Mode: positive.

MsmsSpectrum(spectrum="F1", z="1+", pepmass=225.0750, moz=[91.055, 119.049, 147.044, 165.054, 175.039, 193.049, 207.065], I=[9, 10, 77, 29, 100, 51, 7], annotation=["C7H7+", "C8H7O+", "C9H7O2+ (C2H6O3 lost)", "C9H9O3+ (C2H4O2 lost)", "C10H7O3+ (CH6O2 lost)", "C10H9O4+ (CH4O lost)", "C11H11O4+ (H2O lost)"])
Assignment: Composition C11H13O5+; not identified further. tR 263 s.

MsmsSpectrum(spectrum="F2", z="1+", pepmass=413.1224, moz=[91.055, 119.049, 129.034, 131.049, 147.044, 159.044, 161.060, 165.054, 175.039, 179.070, 189.054, 191.070, 193.049, 205.049, 207.065, 275.070, 303.065, 331.060, 335.092, 363.086, 381.096, 413.122], I=[9, 18, 6, 13, 46, 29, 13, 3, 49, 10, 25, 65, 22, 5, 100, 4, 8, 5, 4, 7, 5, 14], annotation=["C7H7+", "C8H7O+", "C9H5O+", "C9H7O+", "C9H7O2+", "C10H7O2+", "C10H9O2+", "", "C10H7O3+", "C10H11O3+", "C11H9O3+", "C11H11O3+", "C10H9O4+", "C11H9O4+", "C11H11O4+", "", "C19H11O4+", "C20H11O5+ (C2H10O3 lost)", "", "C21H15O6+ (CH6O2 lost)", "", "C22H21O8+ precursor"])
Assignment: Composition C22H21O8+; not identified further. tR 265 s.

MsmsSpectrum(spectrum="F3", z="1+", pepmass=413.1231, moz=[91.055, 119.049, 129.033, 131.049, 147.044, 159.044, 161.059, 165.054, 175.039, 179.070, 189.054, 191.070, 193.049, 205.049, 207.065, 275.070, 293.081, 303.065, 335.090, 363.086], I=[6, 13, 4, 6, 36, 4, 9, 5, 47, 7, 15, 9, 30, 4, 100, 3, 3, 6, 3, 7], annotation=["C7H7+", "C8H7O+", "", "C9H7O+", "C9H7O2+", "", "C10H9O2+", "C9H9O3+", "C10H7O3+", "C10H11O3+", "C11H9O3+", "C11H11O3+", "C10H9O4+", "C11H9O4+", "C11H11O4+", "", "", "C19H11O4+", "", "C21H15O6+ (CH6O2 lost)"])
Assignment: Composition C22H21O8+; not identified further. tR 271 s.

MsmsSpectrum(spectrum="F4", z="1+", pepmass=513.1366, moz=[217.083, 229.047, 231.027, 231.062, 244.034, 245.078, 257.041, 261.073, 272.066, 275.052, 425.156, 437.120, 451.133, 469.146, 481.110, 495.130, 513.137], I=[4, 3, 6, 11, 3, 3, 6, 47, 3, 83, 4, 4, 3, 4, 9, 6, 100], annotation=["", "C11H10NaO4+", "C10H8NaO5+", "C11H12NaO4+", "", "", "", "C12H14NaO5+", "", "C12H12NaO6+", "C22H26NaO7+ (C2O4 lost)", "", "", "C23H26NaO9+ (CO2 lost)", "C23H22NaO10+ (CH4O lost)", "", "C24H26NaO11+ precursor"])
Assignment: Likely formula C24H26O11 ([M+Na]+, ion C24H26NaO11+). tR 266 s.

MsmsSpectrum(spectrum="F5", z="1+", pepmass=207.0650, moz=[91.055, 119.049, 147.044, 165.054, 175.039, 179.070, 193.049, 207.065], I=[13, 16, 100, 35, 75, 4, 62, 30], annotation=["C7H7+", "C8H7O+ (C3H4O3 lost)", "C9H7O2+ (C2H4O2 lost)", "C9H9O3+ (C2H2O lost)", "C10H7O3+ (CH4O lost)", "", "C10H9O4+ (CH2 lost)", "C11H11O4+ precursor"])
Assignment: Composition C11H11O4+; not identified further. tR 278 s.

MsmsSpectrum(spectrum="F6", z="1+", pepmass=191.0701, moz=[79.055, 91.055, 95.050, 103.054, 119.086, 131.049, 159.044, 191.070], I=[3, 3, 4, 6, 7, 21, 100, 73], annotation=["C6H7+", "C7H7+", "C6H7O+ (C5H4O2 lost)", "C8H7+ (C3H4O3 lost)", "C9H11+ (C2O3 lost)", "C9H7O+ (C2H4O2 lost)", "C10H7O2+ (CH4O lost)", "C11H11O3+ precursor"])
Assignment: Level 3: related to the [M+H-H2O]+ ion of Sinapyl alcohol, COc1cc(C=CCO)cc(OC)c1O, with -H2 (-2.0157 Da). That gives C11H11O3+. The formula is firmer than the structure. tR 272 s.

MsmsSpectrum(spectrum="F7", z="1+", pepmass=420.1647, moz=[147.043, 151.075, 175.039, 179.070, 193.049, 207.065, 249.090, 251.106, 265.086, 275.069, 279.101, 293.080, 297.112, 307.096, 309.112, 311.127, 321.075, 325.106, 335.090, 339.121, 353.102, 385.128], I=[9, 8, 33, 29, 25, 100, 15, 16, 15, 11, 15, 20, 9, 34, 7, 19, 8, 20, 15, 10, 34, 34], annotation=["C9H7O2+", "C9H11O2+", "C10H7O3+", "C10H11O3+", "C10H9O4+", "C11H11O4+", "", "C17H15O2+", "", "", "C18H15O3+", "C18H13O4+", "C18H17O4+", "C19H15O4+", "C19H17O4+", "C19H19O4+", "C19H13O5+ (C2H13NO3 lost)", "C19H17O5+ (C2H9NO3 lost)", "", "", "C20H17O6+ (CH9NO2 lost)", "C21H21O7+ (H2O + NH3 lost)"])
Assignment: Likely formula C21H22O8 ([M+NH4]+, ion C21H26NO8+). tR 268 s.

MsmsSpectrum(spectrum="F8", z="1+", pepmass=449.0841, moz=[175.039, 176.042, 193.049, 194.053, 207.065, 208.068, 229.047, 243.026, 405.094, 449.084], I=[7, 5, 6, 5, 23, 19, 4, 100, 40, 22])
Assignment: Unknown. tR 273 s.

MsmsSpectrum(spectrum="F9", z="1+", pepmass=239.0914, moz=[75.045, 91.055, 105.070, 119.049, 133.065, 146.036, 147.044, 151.076, 161.060, 165.054, 175.039, 179.070, 189.054, 193.049, 193.085, 207.065, 221.081], I=[11, 10, 6, 12, 3, 3, 100, 5, 8, 52, 74, 20, 6, 28, 13, 59, 6], annotation=["C3H7O2+", "C7H7+", "C8H9+", "C8H7O+", "", "", "C9H7O2+ (C3H8O3 lost)", "C9H11O2+ (C3H4O3 lost)", "C10H9O2+ (C2H6O3 lost)", "C9H9O3+ (C3H6O2 lost)", "C10H7O3+ (C2H8O2 lost)", "C10H11O3+ (C2H4O2 lost)", "C11H9O3+ (CH6O2 lost)", "C10H9O4+ (C2H6O lost)", "C11H13O3+ (CH2O2 lost)", "C11H11O4+ (CH4O lost)", "C12H13O4+ (H2O lost)"])
Assignment: Likely formula C12H14O5 ([M+H]+, ion C12H15O5+). tR 264 s.
Ranked candidates for C12H14O5 [M+H]+: COC(=O)C1=C(C(=O)OC)C2(C)OC1C=C2C (6%); COC(=O)C1=COC(OC)C2C(C)=CC(=O)C12 (in silico) (4%); CCC12C=CC(O1)C(C(=O)OC)=C2C(=O)OC (4%); something else (86%)

MsmsSpectrum(spectrum="F10", z="1+", pepmass=223.0963, moz=[91.055, 103.054, 123.081, 131.049, 159.044, 163.075, 177.054, 191.070, 223.096], I=[3, 13, 6, 69, 40, 6, 100, 61, 20], annotation=["", "C8H7+", "C8H11O+", "C9H7O+ (C3H8O3 lost)", "C10H7O2+ (C2H8O2 lost)", "C10H11O2+ (C2H4O2 lost)", "C10H9O3+ (C2H6O lost)", "C11H11O3+ (CH4O lost)", "C12H15O4+ precursor"])
Assignment: Likely formula C12H14O4 ([M+H]+, ion C12H15O4+). tR 268 s.
Ranked candidates for C12H14O4 [M+H]+: dimethyl 2-benzylpropanedioate, COC(=O)C(Cc1ccccc1)C(=O)OC (6%); dimethyl 3,3a,6,6a-tetrahydropentalene-1,4-dicarboxylate, COC(=O)C1=CCC2C(C(=O)OC)=CCC12 (4%); something else (90%)

MsmsSpectrum(spectrum="F11", z="1+", pepmass=397.1281, moz=[131.049, 159.044, 175.039, 189.054, 190.062, 191.070, 231.080, 233.096, 249.091, 259.075, 277.085, 287.070, 289.085, 291.101, 305.080, 315.064, 319.096, 333.075, 337.107, 347.091, 365.101, 397.127], I=[4, 38, 6, 15, 7, 100, 4, 4, 6, 10, 11, 12, 4, 4, 14, 10, 10, 7, 9, 31, 11, 4], annotation=["C9H7O+", "C10H7O2+", "C10H7O3+", "C11H9O3+", "", "C11H11O3+", "C17H11O+", "C17H13O+", "C17H13O2+", "C18H11O2+", "C18H13O3+", "C19H11O3+", "", "C19H15O3+", "C19H13O4+ (C3H8O3 lost)", "", "C20H15O4+ (C2H6O3 lost)", "C20H13O5+ (C2H8O2 lost)", "C20H17O5+ (C2H4O2 lost)", "C21H15O5+ (CH6O2 lost)", "C21H17O6+ (CH4O lost)", "C22H21O7+ precursor"])
Assignment: Composition C22H21O7+; not identified further. tR 266 s.

MsmsSpectrum(spectrum="F12", z="1+", pepmass=207.0650, moz=[91.055, 119.049, 147.044, 165.054, 175.039, 179.070, 193.049, 207.065], I=[12, 15, 100, 29, 69, 4, 57, 24], annotation=["C7H7+", "C8H7O+ (C3H4O3 lost)", "C9H7O2+ (C2H4O2 lost)", "C9H9O3+ (C2H2O lost)", "C10H7O3+ (CH4O lost)", "", "C10H9O4+ (CH2 lost)", "C11H11O4+ precursor"])
Assignment: Composition C11H11O4+; not identified further. Possibly formed in the source. tR 272 s.

MsmsSpectrum(spectrum="F13", z="1+", pepmass=383.1118, moz=[175.039, 179.086, 189.055, 191.070, 207.082, 235.076, 249.091, 263.070, 267.102, 277.084, 291.066, 291.099, 293.081, 295.097, 305.081, 307.096, 319.061, 321.075, 323.091, 351.085, 365.101, 383.112], I=[9, 9, 25, 38, 11, 20, 17, 37, 11, 34, 28, 10, 11, 16, 71, 12, 11, 13, 37, 44, 14, 100], annotation=["C10H7O3+", "C14H11+", "C11H9O3+", "C11H11O3+", "", "C16H11O2+", "C17H13O2+", "C17H11O3+", "C17H15O3+", "", "C18H11O4+ (C3H8O3 lost)", "", "C18H13O4+ (C3H6O3 lost)", "C18H15O4+ (C3H4O3 lost)", "C19H13O4+ (C2H6O3 lost)", "", "C19H11O5+ (C2H8O2 lost)", "", "C19H15O5+ (C2H4O2 lost)", "", "C21H17O6+ (H2O lost)", "C21H19O7+ precursor"])
Assignment: Composition C21H19O7+; not identified further. tR 269 s.

MsmsSpectrum(spectrum="F14", z="1+", pepmass=207.0650, moz=[91.055, 119.049, 147.044, 165.054, 175.039, 193.049, 207.065], I=[11, 14, 100, 18, 63, 49, 17], annotation=["C7H7+", "C8H7O+ (C3H4O3 lost)", "C9H7O2+ (C2H4O2 lost)", "C9H9O3+ (C2H2O lost)", "C10H7O3+ (CH4O lost)", "C10H9O4+ (CH2 lost)", "C11H11O4+ precursor"])
Assignment: Composition C11H11O4+; not identified further. tR 266 s.

MsmsSpectrum(spectrum="F15", z="1+", pepmass=453.1151, moz=[205.159, 231.026, 244.070, 245.078, 247.058, 359.088, 391.115, 403.080, 409.125, 435.105, 453.115], I=[1, 29, 1, 2, 2, 1, 10, 2, 3, 19, 100], annotation=["", "C10H8NaO5+", "", "", "C11H12NaO5+", "", "C21H20NaO6+ (CH2O3 lost)", "", "C21H22NaO7+ (CO2 lost)", "C22H20NaO8+ (H2O lost)", "C22H22NaO9+ precursor"])
Assignment: Likely formula C22H22O9 ([M+Na]+, ion C22H22NaO9+). tR 271 s.

MsmsSpectrum(spectrum="F16", z="1+", pepmass=415.1394, moz=[131.049, 147.044, 159.044, 175.039, 189.054, 190.062, 191.070, 193.049, 207.065, 209.071, 365.102, 397.127, 415.140], I=[5, 8, 35, 14, 16, 9, 100, 10, 19, 3, 15, 20, 5], annotation=["C9H7O+", "C9H7O2+", "C10H7O2+", "C10H7O3+", "C11H9O3+", "", "C11H11O3+", "C10H9O4+", "C11H11O4+", "", "C21H17O6+ (CH6O2 lost)", "C22H21O7+ (H2O lost)", "C22H23O8+ precursor"])
Assignment: Composition C22H23O8+; not identified further. tR 271 s.

MsmsSpectrum(spectrum="F17", z="1+", pepmass=397.1289, moz=[119.086, 131.049, 147.044, 159.044, 175.039, 177.055, 189.054, 190.062, 191.070, 193.049, 207.065, 277.086, 287.070, 291.100, 305.080, 319.096, 337.104, 347.091, 351.122, 365.101, 397.130], I=[4, 5, 9, 44, 26, 3, 26, 14, 100, 17, 45, 4, 3, 7, 5, 14, 5, 4, 4, 13, 9], annotation=["", "C9H7O+", "C9H7O2+", "C10H7O2+", "C10H7O3+", "", "C11H9O3+", "C11H10O3+•", "C11H11O3+", "C10H9O4+", "C11H11O4+", "C18H13O3+", "", "", "", "C20H15O4+ (C2H6O3 lost)", "", "C21H15O5+ (CH6O2 lost)", "C21H19O5+ (CH2O2 lost)", "", "C22H21O7+ precursor"])
Assignment: Composition C22H21O7+; not identified further. tR 271 s.
Ranked candidates for C22H20O7 [M+H]+: Preussomerin YT2, COC1CCC23Oc4cccc5c4C(Oc4ccc(O)c1c42)(O3)C(OC)CC5=O (13%); COC(=O)C1=COC2OC3C(=Cc4ccc(C)c(OC)c4)C(=O)OC34C=CC1C24 (3%); something else (84%)

MsmsSpectrum(spectrum="F18", z="1+", pepmass=175.0389, moz=[91.055, 119.049, 147.044, 165.054, 175.039], I=[46, 47, 100, 28, 7], annotation=["C7H7+ (C3O3 lost)", "C8H7O+ (C2O2 lost)", "C9H7O2+ (CO lost)", "", "C10H7O3+ precursor"])
Assignment: Composition C10H7O3+; not identified further. tR 274 s.

MsmsSpectrum(spectrum="F19", z="1+", pepmass=448.1595, moz=[147.044, 175.039, 193.049, 207.065], I=[10, 28, 26, 100], annotation=["C9H7O2+", "C10H7O3+", "C10H9O4+", "C11H11O4+"])
Assignment: Best ion formula, uncertain: C22H26NO9+. tR 272 s.

MsmsSpectrum(spectrum="F20", z="1+", pepmass=415.1389, moz=[91.055, 119.086, 131.049, 147.044, 159.044, 165.054, 175.039, 177.055, 189.054, 190.062, 191.070, 193.049, 207.065, 277.085, 305.079, 337.106, 365.102, 397.128, 415.138], I=[3, 3, 4, 21, 33, 5, 38, 3, 17, 7, 100, 37, 64, 3, 5, 3, 15, 20, 4], annotation=["", "", "", "C9H7O2+", "C10H7O2+", "C9H9O3+", "C10H7O3+", "", "C11H9O3+", "", "C11H11O3+", "C10H9O4+", "C11H11O4+", "", "", "", "C21H17O6+ (CH6O2 lost)", "C22H21O7+ (H2O lost)", "C22H23O8+ precursor"])
Assignment: Composition C22H23O8+; not identified further. tR 277 s.

MsmsSpectrum(spectrum="F21", z="1+", pepmass=191.0701, moz=[79.055, 91.055, 95.050, 103.055, 107.049, 119.086, 123.081, 131.049, 135.080, 149.060, 159.044, 163.075, 177.054, 191.070], I=[3, 6, 4, 25, 3, 5, 5, 84, 3, 3, 100, 4, 24, 66], annotation=["", "C7H7+", "", "C8H7+ (C3H4O3 lost)", "", "C9H11+ (C2O3 lost)", "", "C9H7O+ (C2H4O2 lost)", "", "", "C10H7O2+ (CH4O lost)", "", "C10H9O3+ (CH2 lost)", "C11H11O3+ precursor"])
Assignment: Composition C11H11O3+; not identified further. tR 267 s.

MsmsSpectrum(spectrum="F22", z="1+", pepmass=191.0701, moz=[79.055, 91.055, 95.050, 103.055, 119.086, 131.049, 132.057, 159.044, 191.070], I=[3, 3, 4, 6, 7, 21, 3, 100, 74], annotation=["C6H7+", "C7H7+", "C6H7O+ (C5H4O2 lost)", "C8H7+ (C3H4O3 lost)", "C9H11+ (C2O3 lost)", "C9H7O+ (C2H4O2 lost)", "", "C10H7O2+ (CH4O lost)", "C11H11O3+ precursor"])
Assignment: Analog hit: Sinapyl alcohol | COc1cc(C=CCO)cc(OC)c1O | [M+H-H2O]+ | delta -2.0157 | -H2. Ion formula C11H11O3+. Treat the relationship as a lead only. Possibly an in-source product of F20. tR 278 s.

MsmsSpectrum(spectrum="F23", z="1+", pepmass=181.0857, moz=[81.070, 91.055, 93.070, 95.050, 98.962, 116.972, 121.065, 135.080, 139.988, 140.068, 149.060, 167.070], I=[6, 9, 25, 5, 7, 24, 100, 3, 10, 8, 83, 11], annotation=["C6H9+", "C7H7+ (C3H6O3 lost)", "C7H9+ (C3H4O3 lost)", "C6H7O+ (C4H6O2 lost)", "", "", "C8H9O+ (C2H4O2 lost)", "", "", "", "C9H9O2+ (CH4O lost)", "C9H11O3+ (CH2 lost)"])
Assignment: Composition C10H13O3+; not identified further. tR 270 s.

MsmsSpectrum(spectrum="F24", z="1+", pepmass=175.0388, moz=[91.055, 119.049, 147.044, 165.055, 175.039], I=[45, 45, 100, 31, 7], annotation=["C7H7+ (C3O3 lost)", "C8H7O+ (C2O2 lost)", "C9H7O2+ (CO lost)", "", "C10H7O3+ precursor"])
Assignment: Composition C10H7O3+; not identified further. tR 268 s.

MsmsSpectrum(spectrum="F25", z="1+", pepmass=469.1504, moz=[109.102, 123.117, 197.021, 198.029, 199.036, 201.052, 202.060, 203.068, 213.052, 229.047, 230.055, 231.062, 244.071, 245.079, 262.081, 377.100, 405.093, 409.124, 419.108, 437.121, 451.136, 469.150], I=[9, 7, 6, 21, 25, 11, 14, 8, 16, 21, 19, 58, 12, 22, 17, 7, 16, 11, 16, 19, 17, 100], annotation=["C8H13+", "", "", "", "", "C8H5N6O+", "", "", "C9H5N6O+", "C9H5N6O2+", "", "C9H7N6O2+", "", "", "", "", "C17H11N9O4+•", "C17H15N9O4+•", "C18H13N9O4+•", "", "", "C19H18FN10O4+ precursor"])
Assignment: Level 4: C19H18FN10O4+. tR 274 s.

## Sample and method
Sample origin: Stachytarpheta cayennensis
Mass spectrometer: Q Exactive
This injection: method: C18 reverse phase, positive mode, Q Exactive; latitude and longitude as deposited: 21.64 N, 158.06 W; extract: methanol-water (4:1); material: plant
Data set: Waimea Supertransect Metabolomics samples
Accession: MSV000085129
